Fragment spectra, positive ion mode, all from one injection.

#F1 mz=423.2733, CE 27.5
55.0550 / 1130 = C4H7+; 67.0549 / 10000 = C5H7+; 69.0706 / 1240 = C5H9+; 79.0548 / 2010 = C6H7+; 81.0704 / 4661 = C6H9+; 83.0860 / 1080 = C6H11+; 91.0546 / 1610 = C7H7+; 93.0703 / 2800 = C7H9+; 95.0859 / 1379 = C7H11+; 107.0858 / 1331 = C8H11+; 109.1013 / 5840 = C8H13+; 111.0805 / 620 = C7H11O+; 121.1012 / 810 = C9H13+; 149.1323 / 1420 = C11H17+; 159.1165 / 630 = C12H15+; 173.1171 / 1920 = C9H17O3+; 195.1374 / 680 = C12H19O2+; 423.2731 / 3989 = C24H39O6+ (precursor)
Call: Ion formula C24H39O6+; adduct and structure open. (p = 0.99).

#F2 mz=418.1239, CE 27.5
155.0602 / 1860 = C10H7N2+; 169.0759 / 3369 = C11H9N2+; 183.0551 / 1780 = C11H7N2O+; 195.0550 / 2610 = C12H7N2O+; 197.0707 / 2661 = C12H9N2O+; 213.0656 / 2290 = C12H9N2O2+; 221.0708 / 2050 = C14H9N2O+ loss of C5H11NO7; 225.0655 / 4121 = C13H9N2O2+ loss of C6H11NO6; 229.0606 / 2120 = C12H9N2O3+ loss of C7H11NO5; 239.0811 / 2661 = C14H11N2O2+ loss of C5H9NO6; 267.0762 / 1801 = C15H11N2O3+ loss of C4H9NO5; 271.0713 / 3459 = C14H11N2O4+ loss of C5H9NO4; 285.0865 / 3259 = C15H13N2O4+ loss of C4H7NO4; 295.0709 / 3779 = C16H11N2O4+ loss of C3H9NO4; 313.0813 / 4299 = C16H13N2O5+ loss of C3H7NO3; 358.1017 / 4609 = C17H16N3O6+ loss of C2H4O2; 400.1133 / 5640 = C19H18N3O7+ loss of H2O; 418.1217 / 10000 = C19H20N3O8+ (precursor)
Call: C19H20N3O8+; most likely C19H19N3O8 as [M+H]+. No structure assigned. Likely class: Harmala alkaloids. (p = 0.97).

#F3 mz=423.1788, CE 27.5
61.0114 / 910 = C2H5S+; 72.0450 / 1320 = C3H6NO+; 78.0377 / 2070 = C2H8NS+; 85.0290 / 1240 = C4H5O2+; 102.0374 / 2820 = C4H8NS+; 103.0393 / 1660 = C4H7O3+; 123.0442 / 1200 = C7H7O2+; 126.0550 / 2371 = C6H8NO2+; 131.0635 / 1210 = C5H11N2S+; 132.0476 / 1660 = C5H10NOS+; 149.0742 / 5928 = C5H13N2OS+; 180.0653 / 1500 = C9H10NO3+; 273.0386 / 1030 = C6H13N2O8S+ loss of C11H18; 293.1159 / 10000 = C11H21N2O5S+ loss of C6H10O3; 327.0971 / 1050; 345.1073 / 1260; 405.1256 / 1740; 405.1687 / 3301 = C17H29N2O7S+ loss of H2O
Call: C17H31N2O8S+; most likely C17H30N2O8S as [M+H]+. No structure assigned. (p = 0.94).
Chance of each structure for C17H30N2O8S [M+H]+: CC(C)(CO)C(O)C(=O)NCCC(=O)NCCSC(=O)CC(O)CCC(=O)O: 0.11; CC(O)(CC(=O)O)CC(=O)SCCNC(=O)CCNC(=O)C(O)C(C)(C)CO (in silico): 0.05; not listed: 0.84

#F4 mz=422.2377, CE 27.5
70.0659 / 1980; 93.0704 / 1770 = C7H9+; 97.0650 / 2120 = C6H9O+; 105.0703 / 2240 = C8H9+; 119.0853 / 2590 = C9H11+; 123.0442 / 3740 = C7H7O2+; 135.0804 / 7500 = C9H11O+; 147.1165 / 3340 = C11H15+; 149.0956 / 2220 = C10H13O+; 161.1325 / 1830 = C12H17+; 177.1273 / 2360 = C12H17O+; 189.1277 / 1770 = C13H17O+; 207.1378 / 5889 = C13H19O2+; 225.1483 / 10000 = C13H21O3+ loss of C6H15NO6; 260.0920 / 1780; 273.0391 / 2170; 355.0923 / 4541; 405.1284 / 5068
Call: C19H36NO9+; most likely C19H32O9 as [M+NH4]+. No structure assigned. (p = 0.95).

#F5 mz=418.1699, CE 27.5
55.0185 / 990 = C3H3O+; 61.0291 / 690 = C2H5O2+; 69.0341 / 3430 = C4H5O+; 81.0340 / 2859 = C5H5O+; 85.0289 / 10000 = C4H5O2+; 87.0081 / 4060 = C3H3O3+; 97.0287 / 3259 = C5H5O2+; 99.0445 / 1270 = C5H7O2+; 105.0185 / 6328 = C3H5O4+; 105.0704 / 1500 = C8H9+; 109.0286 / 2971 = C6H5O2+; 127.0389 / 6631 = C6H7O3+; 135.0803 / 7319 = C9H11O+; 145.0494 / 2720 = C6H9O4+; 159.0287 / 1260 = C6H7O5+; 167.0698 / 1620 = C9H11O3+; 177.0910 / 980 = C11H13O2+; 231.0496 / 1840 = C9H11O7+ loss of C9H17NO3
Call: Ion formula C18H28NO10+; adduct and structure open. (p = 1.00).

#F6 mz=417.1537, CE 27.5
78.0470 / 260; 107.0494 / 260; 115.0543 / 370; 117.0700 / 490 = C9H9+; 123.0441 / 830 = C7H7O2+; 124.0521 / 280; 145.0647 / 800 = C10H9O+; 152.0465 / 250; 155.0607 / 250; 167.0701 / 10000 = C9H11O3+; 168.0734 / 260; 173.0596 / 1429 = C11H9O2+; 181.0493 / 2350 = C9H9O4+; 205.0855 / 330; 233.0803 / 690 = C13H13O4+ loss of C9H12O4; 235.0958 / 340; 387.1432 / 1270 = C21H23O7+ loss of CH2O; 417.1541 / 2380 = C22H25O8+ (precursor)
Call: Ion formula C22H25O8+; adduct and structure open. Likely class: Furanoid lignans. (p = 0.99).
Chance of each structure for C22H26O9 [M+H-H2O]+: Ciwujiatone, COc1cc(C(=O)C2COC(c3cc(OC)c(O)c(OC)c3)C2CO)cc(OC)c1O: 0.34; not listed: 0.66

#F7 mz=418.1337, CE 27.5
69.0343 / 4260 = C4H5O+; 70.0512 / 4189; 81.0339 / 4319 = C5H5O+; 85.0290 / 8511 = C4H5O2+; 87.0081 / 4690 = C3H3O3+; 97.0287 / 10000 = C5H5O2+; 99.0443 / 2620 = C5H7O2+; 105.0183 / 3760 = C3H5O4+; 109.0286 / 3110 = C6H5O2+; 121.0285 / 2800 = C7H5O2+; 127.0388 / 7642 = C6H7O3+; 145.0493 / 6611 = C6H9O4+; 153.0544 / 2430 = C8H9O3+; 159.0288 / 2100 = C6H7O5+; 167.0700 / 4839 = C9H11O3+; 168.0738 / 3279; 372.1436 / 2100; 400.1380 / 2020
Call: C17H24NO11+; most likely C17H20O11 as [M+NH4]+. No structure assigned. (p = 0.98).

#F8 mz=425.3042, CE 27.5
67.0549 / 2111 = C5H7+; 69.0706 / 1379 = C5H9+; 81.0705 / 2939 = C6H9+; 83.0496 / 1860 = C5H7O+; 91.0548 / 1390 = C7H7+; 93.0703 / 2310 = C7H9+; 95.0860 / 2400 = C7H11+; 105.0702 / 1930 = C8H9+; 107.0858 / 1689 = C8H11+; 109.1016 / 1840 = C8H13+; 121.1013 / 1420 = C9H13+; 145.1009 / 2140 = C11H13+; 147.1167 / 2100 = C11H15+; 157.1010 / 1680 = C12H13+; 159.1169 / 2080 = C12H15+; 171.1169 / 1810 = C13H15+; 253.1949 / 10000 = C19H25+ loss of C9H16O3; 271.2054 / 1550 = C19H27O+ loss of C9H14O2
Call: Ion formula C28H41O3+; adduct and structure open. Likely class: Steroids and steroid derivatives. (p = 0.98).

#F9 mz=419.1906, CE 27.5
57.0707 / 2250 = C4H9+; 67.0549 / 1930 = C5H7+; 69.0342 / 4590 = C4H5O+; 81.0341 / 4380 = C5H5O+; 85.0289 / 7871 = C4H5O2+; 87.0082 / 3220 = C3H3O3+; 95.0859 / 7300 = C7H11+; 97.0287 / 2649 = C5H5O2+; 105.0185 / 2350 = C3H5O4+; 109.0286 / 4299 = C6H5O2+; 113.0962 / 6602 = C7H13O+; 127.0389 / 6670 = C6H7O3+; 135.1166 / 1830 = C10H15+; 145.0492 / 2271 = C6H9O4+; 153.1272 / 10000 = C10H17O+; 155.1429 / 3210 = C10H19O+; 159.0285 / 2729 = C6H7O5+; 171.1378 / 1790 = C10H19O2+
Call: Ion formula C19H31O10+; adduct and structure open. (p = 0.98).

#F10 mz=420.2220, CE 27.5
58.0659 / 1801; 59.0612 / 380; 83.0498 / 350; 85.0289 / 700 = C4H5O2+; 93.0704 / 240; 95.0496 / 310; 95.0859 / 350; 109.1013 / 300; 123.0805 / 10000 = C8H11O+; 137.0959 / 250; 161.0960 / 1281 = C11H13O+; 163.1118 / 410 = C11H15O+; 179.1065 / 2749 = C11H15O2+; 197.1172 / 620 = C11H17O3+; 205.1219 / 320; 223.1326 / 1300 = C13H19O3+ loss of C6H15NO6; 241.1432 / 650 = C13H21O4+ loss of C6H13NO5; 258.0517 / 440
Call: C19H34NO9+; most likely C19H30O9 as [M+NH4]+. No structure assigned. (p = 0.98).

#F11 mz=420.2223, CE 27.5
69.0342 / 1010 = C4H5O+; 70.0658 / 1710; 85.0289 / 1710 = C4H5O2+; 97.0651 / 3230 = C6H9O+; 107.0856 / 1740 = C8H11+; 109.1013 / 1100 = C8H13+; 119.0855 / 2070 = C9H11+; 123.0442 / 1080 = C7H7O2+; 137.0959 / 2681 = C9H13O+; 139.0751 / 2480 = C8H11O2+; 151.1114 / 3049 = C10H15O+; 161.0963 / 1170 = C11H13O+; 165.0547 / 950 = C9H9O3+; 179.1065 / 10000 = C11H15O2+; 197.1170 / 4189 = C11H17O3+; 223.1325 / 1060 = C13H19O3+ loss of C6H15NO6; 241.1433 / 2729 = C13H21O4+ loss of C6H13NO5; 258.0885 / 1580
Call: C19H34NO9+; most likely C19H30O9 as [M+NH4]+. No structure assigned. (p = 0.98).

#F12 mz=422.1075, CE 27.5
69.0342 / 760 = C4H5O+; 70.0658 / 460 = C4H8N+; 78.0344 / 1780 = C5H4N+; 81.0340 / 2230 = C5H5O+; 85.0289 / 760 = C4H5O2+; 96.0447 / 690 = C5H6NO+; 97.0287 / 490 = C5H5O2+; 99.0442 / 360; 106.0290 / 6621 = C6H4NO+; 109.0285 / 1250 = C6H5O2+; 124.0393 / 10000 = C6H6NO2+; 127.0390 / 920 = C6H7O3+; 137.0232 / 5859 = C7H5O3+; 250.0707 / 3301 = C12H12NO5+ loss of C7H8O5; 268.0812 / 3831 = C12H14NO6+ loss of C7H6O4; 270.0756 / 320; 404.0970 / 1890 = C19H18NO9+ loss of H2O; 422.1077 / 1420 = C19H20NO10+ (precursor)
Call: Ion formula C19H20NO10+; adduct and structure open. (p = 1.00).

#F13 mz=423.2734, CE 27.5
55.0550 / 1270 = C4H7+; 67.0549 / 10000 = C5H7+; 69.0706 / 1130 = C5H9+; 79.0548 / 2080 = C6H7+; 81.0704 / 4929 = C6H9+; 83.0861 / 1060 = C6H11+; 91.0546 / 1710 = C7H7+; 93.0703 / 2610 = C7H9+; 95.0859 / 1331 = C7H11+; 107.0858 / 1470 = C8H11+; 109.1014 / 5850 = C8H13+; 119.0857 / 660 = C9H11+; 121.1013 / 710 = C9H13+; 133.1009 / 680 = C10H13+; 149.1324 / 1410 = C11H17+; 173.1172 / 1851 = C9H17O3+; 195.1380 / 840 = C12H19O2+; 423.2732 / 4099 = C24H39O6+ (precursor)
Call: Ion formula C24H39O6+; adduct and structure open. Likely class: Fatty Acyls. (p = 0.98).

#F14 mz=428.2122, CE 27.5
55.0550 / 610 = C4H7+; 57.0706 / 750 = C4H9+; 69.0342 / 1190 = C4H5O+; 81.0340 / 1100 = C5H5O+; 85.0289 / 3030 = C4H5O2+; 87.0082 / 1180 = C3H3O3+; 89.0602 / 2330 = C4H9O2+; 97.0288 / 1090 = C5H5O2+; 99.0444 / 610 = C5H7O2+; 101.0964 / 1180 = C6H13O+; 105.0184 / 870 = C3H5O4+; 107.0705 / 2440 = C4H11O3+; 109.0286 / 990 = C6H5O2+; 109.1013 / 650 = C8H13+; 127.0390 / 1820 = C6H7O3+; 137.0959 / 660 = C9H13O+; 145.0493 / 630 = C6H9O4+; 163.1326 / 10000 = C8H19O3+
Call: C17H34NO11+; most likely C17H30O11 as [M+NH4]+. No structure assigned. Likely class: Organooxygen compounds. (p = 0.96).
Chance of each structure for C17H30O11 [M+NH4]+: CCCCOCCOCCOC1OC(COC(=O)CC(=O)O)C(O)C(O)C1O (in silico): 0.22; not listed: 0.78

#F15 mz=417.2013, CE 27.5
81.0704 / 960 = C6H9+; 124.0759 / 460 = C7H10NO+; 166.0498 / 860 = C8H8NO3+; 167.0701 / 1591 = C9H11O3+; 204.1382 / 640 = C13H18NO+; 206.1537 / 880 = C13H20NO+; 212.0937 / 880; 227.1172 / 990 = C14H15N2O+ loss of C8H14O5; 255.1126 / 1020 = C15H15N2O2+ loss of C7H14O4; 257.0902 / 610; 270.0995 / 510; 283.1073 / 10000 = C16H15N2O3+ loss of C6H14O3; 287.1018 / 900 = C15H15N2O4+ loss of C7H14O2; 301.1178 / 6201 = C16H17N2O4+ loss of C6H12O2; 319.1284 / 5898 = C16H19N2O5+ loss of C6H10O; 329.1128 / 1560 = C17H17N2O5+ loss of C5H12O; 399.1912 / 4390 = C22H27N2O5+ loss of H2O; 417.2017 / 2310 = C22H29N2O6+ (precursor)
Call: C22H29N2O6+; most likely C22H28N2O6 as [M+H]+. No structure assigned. (p = 0.90).

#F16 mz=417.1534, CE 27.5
78.0469 / 270; 105.0699 / 240; 115.0542 / 370; 117.0700 / 490 = C9H9+; 123.0442 / 730 = C7H7O2+; 124.0519 / 290; 145.0647 / 760 = C10H9O+; 155.0597 / 280; 167.0701 / 10000 = C9H11O3+; 173.0596 / 1310 = C11H9O2+; 181.0492 / 1770 = C9H9O4+; 193.0857 / 340; 205.0854 / 460 = C12H13O3+; 207.1010 / 470 = C12H15O3+; 233.0805 / 670 = C13H13O4+ loss of C9H12O4; 235.0963 / 300; 387.1433 / 1120 = C21H23O7+ loss of CH2O; 417.1537 / 2321 = C22H25O8+ (precursor)
Call: Ion formula C22H25O8+; adduct and structure open. (p = 0.99).

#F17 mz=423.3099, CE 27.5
55.0549 / 670 = C4H7+; 57.0706 / 540 = C4H9+; 67.0549 / 1370 = C5H7+; 69.0706 / 870 = C5H9+; 81.0704 / 1320 = C6H9+; 93.0705 / 1100 = C7H9+; 95.0858 / 960 = C7H11+; 105.0702 / 640 = C8H9+; 107.0858 / 700 = C8H11+; 109.0651 / 2120 = C7H9O+; 109.1014 / 660 = C8H13+; 119.0855 / 620 = C9H11+; 123.0805 / 3081 = C8H11O+; 135.0804 / 760 = C9H11O+; 179.1429 / 9468 = C12H19O+; 331.2628 / 3479 = C22H35O2+ loss of C3H8O3; 349.2732 / 750 = C22H37O3+ loss of C3H6O2; 423.3104 / 10000 = C25H43O5+ (precursor)
Call: C25H43O5+; most likely C25H42O5 as [M+H]+. No structure assigned. (p = 0.82).
Chance of each structure for C25H42O5 [M+H]+: CCCCCc1oc(C=CCCCCCCCCC(=O)OCC(O)CO)c(C)c1C (in silico): 0.16; not listed: 0.84

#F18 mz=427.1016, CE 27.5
123.0441 / 5161 = C7H7O2+; 135.0439 / 1390 = C8H7O2+; 139.0387 / 10000 = C7H7O3+; 150.0773 / 1080; 163.0387 / 1820 = C9H7O3+; 167.0338 / 1200 = C8H7O4+; 191.0335 / 2529 = C10H7O4+; 203.0336 / 1970 = C11H7O4+; 229.0491 / 1060 = C13H9O4+ loss of C9H10O5; 233.0441 / 1040 = C12H9O5+ loss of C10H10O4; 245.0443 / 1100 = C13H9O5+ loss of C9H10O4; 247.0601 / 1370 = C13H11O5+ loss of C9H8O4; 257.0440 / 1990 = C14H9O5+ loss of C8H10O4; 275.0544 / 3269 = C14H11O6+ loss of C8H8O3; 283.0598 / 1570 = C16H11O5+ loss of C6H8O4; 287.0544 / 5889 = C15H11O6+ loss of C7H8O3; 301.0700 / 1379 = C16H13O6+ loss of C6H6O3; 409.0907 / 2080 = C22H17O8+ loss of H2O
Call: C22H19O9+; most likely C22H18O9 as [M+H]+. No structure assigned. (p = 0.93).

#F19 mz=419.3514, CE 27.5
99.0445 / 460 = C5H7O2+; 111.0443 / 370; 125.0597 / 1090 = C7H9O2+; 141.0541 / 470 = C7H9O3+; 153.0545 / 10000 = C8H9O3+; 154.0580 / 170; 419.3517 / 3010 = C27H47O3+ (precursor)
Call: C27H47O3+; most likely C27H46O3 as [M+H]+. No structure assigned. (p = 0.91).
Chance of each structure for C27H46O3 [M+H]+: CCCCCCCCCCCCCCCCCCCCC1=CC(=O)C=C(OC)C1=O (in silico): 0.08; COc1c(O)cc(O)cc1CCC(C)CCCC(C)CCCC(C)CCC=C(C)C: 0.04; not listed: 0.88

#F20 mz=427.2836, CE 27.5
81.0704 / 4241 = C6H9+; 93.0703 / 3721 = C7H9+; 95.0859 / 2610 = C7H11+; 105.0702 / 4561 = C8H9+; 107.0857 / 2871 = C8H11+; 109.1014 / 2600 = C8H13+; 119.0857 / 4260 = C9H11+; 121.1014 / 2739 = C9H13+; 133.1011 / 3601 = C10H13+; 145.1011 / 4250 = C11H13+; 147.1167 / 3811 = C11H15+; 157.1011 / 2981 = C12H13+; 159.1168 / 4409 = C12H15+; 161.1324 / 4060 = C12H17+; 253.1949 / 10000; 281.2260 / 5420; 409.2732 / 3030 = C27H37O3+ loss of H2O; 427.2834 / 6812 = C27H39O4+ (precursor)
Call: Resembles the [M+H-H2O]+ spectrum of 9-acetyl-17-hydroxy-10,14-dimethyl-20-oxahexacyclo[11.9.0.0<2,10>.0<4,9>.0<14, 19>.0<19,21>]docosane (CC(=O)C12CCCCC1CC1C3CC4OC45CC(O)CCC5(C)C3CCC12C, m/z 369.2788); the precursor differs by +C2H2O2. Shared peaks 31, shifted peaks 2. Ion formula C27H39O4+. The scaffold is a hypothesis.

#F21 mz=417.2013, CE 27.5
74.0972 / 1120 = C4H12N+; 81.0704 / 1650 = C6H9+; 124.0760 / 960 = C7H10NO+; 166.0497 / 1970 = C8H8NO3+; 167.0701 / 2871 = C9H11O3+; 180.1381 / 1170 = C11H18NO+; 204.1381 / 2649 = C13H18NO+; 206.1537 / 3931 = C13H20NO+; 212.0937 / 1040 = C13H12N2O+•; 227.1178 / 950 = C14H15N2O+ loss of C8H14O5; 255.1124 / 1340 = C15H15N2O2+ loss of C7H14O4; 283.1072 / 10000 = C16H15N2O3+ loss of C6H14O3; 287.1020 / 1000 = C15H15N2O4+ loss of C7H14O2; 301.1178 / 7900 = C16H17N2O4+ loss of C6H12O2; 319.1284 / 5508 = C16H19N2O5+ loss of C6H10O; 329.1126 / 2859 = C17H17N2O5+ loss of C5H12O; 399.1907 / 3640 = C22H27N2O5+ loss of H2O; 417.2021 / 2000 = C22H29N2O6+ (precursor)
Call: C22H29N2O6+; most likely C22H28N2O6 as [M+H]+. No structure assigned. (p = 0.89).

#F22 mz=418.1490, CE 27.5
70.0659 / 1050 = C4H8N+; 109.0286 / 1400 = C6H5O2+; 110.0604 / 550 = C6H8NO+; 123.0442 / 510 = C7H7O2+; 138.0549 / 3479 = C7H8NO2+; 157.1016 / 460 = C12H13+; 166.0499 / 3770 = C8H8NO3+; 167.0852 / 890 = C13H11+; 185.0961 / 850 = C13H13O+; 243.0878 / 480 = C14H13NO3+•; 308.1279 / 500 = C19H18NO3+ loss of C2H6O5; 326.1386 / 770 = C19H20NO4+ loss of C2H4O4; 344.1483 / 460 = C19H22NO5+ loss of C2H2O3; 354.1339 / 720 = C20H20NO5+ loss of CH2O2 + H2O; 372.1440 / 3911 = C20H22NO6+ loss of CH2O2; 390.1544 / 1870 = C20H24NO7+ loss of CO; 401.1793 / 470; 418.1497 / 10000 = C21H24NO8+ (precursor)
Call: Best ion formula, uncertain: C21H24NO8+. (p = 0.86).

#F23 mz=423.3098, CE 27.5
55.0550 / 660 = C4H7+; 67.0549 / 1450 = C5H7+; 69.0706 / 840 = C5H9+; 79.0548 / 640 = C6H7+; 81.0705 / 1600 = C6H9+; 93.0703 / 1000 = C7H9+; 95.0859 / 1100 = C7H11+; 105.0702 / 680 = C8H9+; 107.0858 / 830 = C8H11+; 109.0649 / 1660 = C7H9O+; 109.1015 / 720 = C8H13+; 119.0857 / 640 = C9H11+; 123.0805 / 3889 = C8H11O+; 135.0804 / 910 = C9H11O+; 179.1428 / 6758 = C12H19O+; 331.2625 / 3320 = C22H35O2+ loss of C3H8O3; 349.2735 / 900 = C22H37O3+ loss of C3H6O2; 423.3105 / 10000 = C25H43O5+ (precursor)
Call: C25H43O5+; most likely C25H42O5 as [M+H]+. No structure assigned. (p = 0.83).
Chance of each structure for C25H42O5 [M+H]+: CCCCCc1oc(C=CCCCCCCCCC(=O)OCC(O)CO)c(C)c1C (in silico): 0.16; not listed: 0.84

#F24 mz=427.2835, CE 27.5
81.0704 / 3899 = C6H9+; 93.0704 / 2639 = C7H9+; 95.0495 / 2839 = C6H7O+; 105.0701 / 2561 = C8H9+; 131.0854 / 2649 = C10H11+; 133.1010 / 2430 = C10H13+; 139.0752 / 10000 = C8H11O2+; 143.0851 / 2430 = C11H11+; 145.1010 / 3440 = C11H13+; 157.1010 / 5581 = C12H13+; 171.1166 / 3420 = C13H15+; 211.1480 / 3350 = C16H19+; 213.1635 / 8711 = C16H21+; 229.1583 / 2590 = C16H21O+ loss of C11H18O3; 327.2313 / 2410 = C22H31O2+ loss of C5H8O2; 397.2727 / 3501 = C26H37O3+ loss of CH2O; 409.2730 / 3831 = C27H37O3+ loss of H2O; 427.2837 / 7988 = C27H39O4+ (precursor)
Call: Ion formula C27H39O4+; adduct and structure open. Likely class: Steroids and steroid derivatives. (p = 1.00).

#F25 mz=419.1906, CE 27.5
69.0341 / 2810 = C4H5O+; 70.0658 / 1190; 71.0498 / 6138 = C4H7O+; 81.0340 / 3611 = C5H5O+; 85.0288 / 5688 = C4H5O2+; 87.0081 / 2170 = C3H3O3+; 97.0287 / 2390 = C5H5O2+; 99.0441 / 1100 = C5H7O2+; 105.0184 / 1230 = C3H5O4+; 109.0286 / 2220 = C6H5O2+; 123.0442 / 920 = C7H7O2+; 127.0389 / 3650 = C6H7O3+; 141.1271 / 2180 = C9H17O+; 145.0492 / 1230 = C6H9O4+; 153.1271 / 10000 = C10H17O+; 159.0286 / 1230 = C6H7O5+; 171.1377 / 3000 = C10H19O2+; 258.0879 / 860
Call: C19H31O10+ fits the precursor and fragments; [M+H]+ of C19H30O10. Structure not assigned.

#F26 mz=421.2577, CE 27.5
55.0550 / 2360 = C4H7+; 67.0549 / 5679 = C5H7+; 79.0548 / 3850 = C6H7+; 81.0705 / 3540 = C6H9+; 91.0547 / 4839 = C7H7+; 93.0704 / 3931 = C7H9+; 95.0496 / 5391 = C6H7O+; 95.0859 / 3210 = C7H11+; 105.0702 / 2549 = C8H9+; 107.0494 / 2571 = C7H7O+; 119.0856 / 2220 = C9H11+; 121.0649 / 2410 = C8H9O+; 131.0858 / 2130 = C10H11+; 149.0232 / 2240 = C8H5O3+; 193.0494 / 2150 = C10H9O4+; 329.2108 / 10000 = C21H29O3+ loss of C3H8O3; 403.2473 / 4871 = C24H35O5+ loss of H2O; 421.2573 / 5981 = C24H37O6+ (precursor)
Call: Ion formula C24H37O6+; adduct and structure open. (p = 0.99).

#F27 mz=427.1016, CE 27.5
123.0440 / 4099 = C7H7O2+; 135.0437 / 1140 = C8H7O2+; 139.0388 / 4829 = C7H7O3+; 161.0595 / 3689 = C10H9O2+; 163.0388 / 10000 = C9H7O3+; 179.0338 / 2180 = C9H7O4+; 191.0336 / 2939 = C10H7O4+; 201.0542 / 1550 = C12H9O3+; 203.0336 / 1500 = C11H7O4+; 229.0493 / 3530 = C13H9O4+ loss of C9H10O5; 247.0598 / 2671 = C13H11O5+ loss of C9H8O4; 257.0442 / 3411 = C14H9O5+ loss of C8H10O4; 259.0598 / 5830 = C14H11O5+ loss of C8H8O4; 271.0594 / 1180 = C15H11O5+ loss of C7H8O4; 275.0546 / 3640 = C14H11O6+ loss of C8H8O3; 287.0545 / 3220 = C15H11O6+ loss of C7H8O3; 289.0703 / 5630 = C15H13O6+ loss of C7H6O3; 409.0912 / 5850 = C22H17O8+ loss of H2O
Call: Ion formula C22H19O9+; adduct and structure open. (p = 0.99).

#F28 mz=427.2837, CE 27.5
69.0342 / 660; 81.0704 / 1130 = C6H9+; 83.0497 / 1290 = C5H7O+; 105.0701 / 730 = C8H9+; 107.0858 / 790 = C8H11+; 111.0443 / 780 = C6H7O2+; 131.0854 / 750 = C10H11+; 133.1011 / 760 = C10H13+; 143.0853 / 650 = C11H11+; 145.1010 / 700 = C11H13+; 149.0958 / 660 = C10H13O+; 153.0908 / 920; 157.1010 / 1660 = C12H13+; 171.1165 / 950 = C13H15+; 177.0909 / 670; 211.1478 / 640 = C16H19+; 213.1635 / 2571 = C16H21+; 427.2838 / 10000 = C27H39O4+ (precursor)
Call: Level 3: related to the [M+H]+ ion of Canrenoic acid, CC12CCC(=O)C=C1C=CC1C2CCC2(C)C1CCC2(O)CCC(=O)O, with +C5H8 (+68.0626 Da). (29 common, 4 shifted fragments) Likely C27H38O4, observed as [M+H]+. The scaffold is a hypothesis.

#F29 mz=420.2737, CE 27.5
55.0550 / 320 = C4H7+; 67.0549 / 440 = C5H7+; 81.0704 / 330 = C6H9+; 91.0545 / 220 = C7H7+; 94.0291 / 1100 = C5H4NO+; 95.0494 / 230 = C6H7O+; 125.0231 / 290 = C6H5O3+; 136.0390 / 470 = C7H6NO2+; 138.0547 / 250 = C7H8NO2+; 150.0550 / 230 = C8H8NO2+; 164.0340 / 2340 = C8H6NO3+; 165.0421 / 560 = C8H7NO3+•; 166.0498 / 1210 = C8H8NO3+; 194.0445 / 550 = C9H8NO4+; 329.2106 / 230 = C21H29O3+ loss of C3H9NO2; 392.2788 / 610 = C23H38NO4+ loss of CO; 402.2633 / 240 = C24H36NO4+ loss of H2O; 420.2737 / 10000 = C24H38NO5+ (precursor)
Call: Ion formula C24H38NO5+; adduct and structure open. (p = 0.96).

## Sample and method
Species named by the depositors: Dioscorea bulbifera
Instrument: Q Exactive
Dataset: Reference metabolome of Dioscorea bulbifera, several tissues, redundant spectra removed
